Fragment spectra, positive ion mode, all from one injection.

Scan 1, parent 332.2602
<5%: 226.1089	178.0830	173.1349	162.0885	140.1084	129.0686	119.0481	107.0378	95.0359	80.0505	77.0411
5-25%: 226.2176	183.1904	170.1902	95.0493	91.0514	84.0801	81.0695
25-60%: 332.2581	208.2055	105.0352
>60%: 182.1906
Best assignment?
Composition C21H34NO2+; not identified further. Estimated probability 0.99. It comes off at 232 s.
Peak formulas, by exact mass: 81.0695 C6H9+; 84.0801 C5H10N+; 95.0493 C6H7O+; 105.0352 C7H5O+; 129.0686 C10H9+; 170.1902 C11H24N+; 182.1906 C12H24N+; 208.2055 C14H26N+; 226.2176 C14H28NO+; 332.2581 precursor

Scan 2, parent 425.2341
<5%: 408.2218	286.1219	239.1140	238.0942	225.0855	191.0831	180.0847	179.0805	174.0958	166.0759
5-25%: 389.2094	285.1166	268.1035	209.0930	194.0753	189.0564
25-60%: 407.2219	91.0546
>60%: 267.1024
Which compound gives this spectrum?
Composition C26H33O5+; not identified further. Estimated probability 0.97. It comes off at 234 s.
Ranked candidates for C26H32O5 [M+H]+: C=C(C)C(O)CCC(C)=CCc1c(OC)cc(CCc2ccccc2)c(C(=O)O)c1O (0.07); COc1cc(CCc2ccccc2)c(C(=O)O)c2c1CC(O)C(C)(CCC=C(C)C)O2 (0.04); something else (0.89)
Peak formulas, by exact mass: 91.0546 C7H7+; 189.0564 C11H9O3+; 267.1024 C17H15O3+; 389.2094 C26H29O3+; 407.2219 C26H31O4+

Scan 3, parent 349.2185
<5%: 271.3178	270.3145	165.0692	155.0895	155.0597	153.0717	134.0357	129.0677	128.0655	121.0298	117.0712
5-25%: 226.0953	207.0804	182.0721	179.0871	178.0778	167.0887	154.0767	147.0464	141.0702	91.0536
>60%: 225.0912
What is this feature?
Composition C24H29O2+; not identified further. Estimated probability 0.98. It comes off at 248 s.
Peak formulas, by exact mass: 91.0536 C7H7+; 141.0702 C11H9+; 153.0717 C12H9+; 179.0871 C14H11+; 207.0804 C15H11O+; 225.0912 C15H13O2+

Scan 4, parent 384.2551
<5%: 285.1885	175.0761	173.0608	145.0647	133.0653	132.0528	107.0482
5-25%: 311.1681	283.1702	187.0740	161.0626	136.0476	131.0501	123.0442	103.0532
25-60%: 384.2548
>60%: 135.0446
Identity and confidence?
Composition C24H34NO3+; not identified further. Class: Benzodioxoles. Estimated probability 1.00. It comes off at 257 s.
Peak formulas, by exact mass: 103.0532 C8H7+; 123.0442 C7H7O2+; 131.0501 C9H7O+; 135.0446 C8H7O2+; 145.0647 C10H9O+; 187.0740 C12H11O2+; 283.1702 C19H23O2+; 384.2548 precursor

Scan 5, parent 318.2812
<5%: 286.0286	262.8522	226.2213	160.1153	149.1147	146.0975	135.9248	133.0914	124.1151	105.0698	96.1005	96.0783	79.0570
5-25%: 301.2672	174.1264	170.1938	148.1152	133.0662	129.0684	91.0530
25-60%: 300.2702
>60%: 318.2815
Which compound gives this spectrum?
Composition C21H36NO+; not identified further. Estimated probability 0.94. It comes off at 302 s.
Peak formulas, by exact mass: 91.0530 C7H7+; 105.0698 C8H9+; 129.0684 C10H9+; 133.0662 C9H9O+; 146.0975 C10H12N+; 174.1264 C12H16N+; 300.2702 C21H34N+; 318.2815 precursor

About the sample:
Instrument: Maxis II HD Bruker q-TOF
Preparation in this study: Pooled pure compounds per plate column, analysed by LC-ESI-MS/MS on a Maxis II HD Bruker q-TOF in positive mode with one LC method.
Sample metadata: material: furo[3,2-g]chromen-7-one; run type: standard
Data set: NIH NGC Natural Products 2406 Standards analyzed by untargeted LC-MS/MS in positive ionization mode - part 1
